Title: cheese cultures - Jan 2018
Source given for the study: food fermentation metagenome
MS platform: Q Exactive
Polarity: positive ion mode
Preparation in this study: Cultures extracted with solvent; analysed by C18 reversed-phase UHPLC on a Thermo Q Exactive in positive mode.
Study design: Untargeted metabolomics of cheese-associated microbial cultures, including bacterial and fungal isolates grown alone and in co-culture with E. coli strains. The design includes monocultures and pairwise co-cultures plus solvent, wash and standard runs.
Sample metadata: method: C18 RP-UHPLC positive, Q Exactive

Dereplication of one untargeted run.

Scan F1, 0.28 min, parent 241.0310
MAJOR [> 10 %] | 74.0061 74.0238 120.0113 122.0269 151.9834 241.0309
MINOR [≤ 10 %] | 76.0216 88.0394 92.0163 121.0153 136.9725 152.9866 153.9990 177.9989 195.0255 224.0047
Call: Putatively Cystine (C6H12N2O4S2, [M+H]+): NC(CSSCC(N)C(=O)O)C(=O)O. Class: Carboxylic acids and derivatives.
Peaks: 74.0061 C2H4NS+; 74.0238 C2H4NO2+; 76.0216 C2H6NS+; 88.0394 C3H6NO2+; 92.0163 C2H6NOS+; 120.0113 C3H6NO2S+; 122.0269 C3H8NO2S+; 136.9725 C3H5O2S2+; 151.9834 C3H6NO2S2+ loss of C3H7NO2; 153.9990 C3H8NO2S2+ loss of C3H5NO2; 177.9989 C5H8NO2S2+ loss of CH5NO2; 195.0255 C5H11N2O2S2+ loss of CH2O2; 224.0047 C6H10NO4S2+ loss of NH3; 241.0309 C6H13N2O4S2+ (precursor)

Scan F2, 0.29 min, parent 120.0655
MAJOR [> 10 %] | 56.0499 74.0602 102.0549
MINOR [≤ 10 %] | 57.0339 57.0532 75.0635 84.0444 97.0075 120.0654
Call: C4H10NO3+; most likely C4H9NO3 as [M+H]+. No structure assigned.
Peaks: 56.0499 C3H6N+ loss of CH2O2 + H2O; 74.0602 C3H8NO+ loss of CH2O2; 84.0444 C4H6NO+ loss of 2 H2O; 102.0549 C4H8NO2+ loss of H2O; 120.0654 C4H10NO3+ (precursor)
Structure candidates for C4H9NO3 [M+H]+, most likely first: threonine, CC(O)C(N)C(=O)O, p=16%; something else, p=84%

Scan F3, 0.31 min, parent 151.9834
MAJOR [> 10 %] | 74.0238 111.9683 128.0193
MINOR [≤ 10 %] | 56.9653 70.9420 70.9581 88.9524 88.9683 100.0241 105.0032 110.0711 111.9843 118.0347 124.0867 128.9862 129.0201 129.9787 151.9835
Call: Ion formula C3H6NO2S2+; adduct and structure open. Possibly formed in the source.
Peaks: 74.0238 C2H4NO2+ loss of CH2S2; 88.9683 C2HO2S+ loss of CH5NS; 151.9835 C3H6NO2S2+ (precursor)

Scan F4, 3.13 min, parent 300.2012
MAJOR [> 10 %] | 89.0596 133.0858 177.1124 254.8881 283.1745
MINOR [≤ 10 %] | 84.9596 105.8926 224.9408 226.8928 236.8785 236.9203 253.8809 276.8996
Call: Hexaethylene glycol, OCCOCCOCCOCCOCCOCCO; C12H26O7, [M+NH4]+. No standard was run. Class: Organooxygen compounds.
Peaks: 89.0596 C4H9O2+ from *CCOCCO; 133.0858 C6H13O3+ from *CCOCCOCCO; 283.1745 C12H27O7+ loss of NH3
Structure candidates for C12H26O7 [M+NH4]+, most likely first: Hexaethylene glycol, OCCOCCOCCOCCOCCOCCO, p=92%; something else, p=8%

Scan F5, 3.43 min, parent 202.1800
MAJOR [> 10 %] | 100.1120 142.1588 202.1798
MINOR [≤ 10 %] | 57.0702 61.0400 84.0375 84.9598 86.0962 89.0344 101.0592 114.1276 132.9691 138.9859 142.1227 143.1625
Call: C11H24NO2+; most likely C11H23NO2 as [M+H]+. No structure assigned.
Peaks: 86.0962 C5H12N+; 100.1120 C6H14N+; 142.1227 C8H16NO+ loss of C3H8O; 142.1588 C9H20N+ loss of C2H4O2; 202.1798 C11H24NO2+ (precursor)
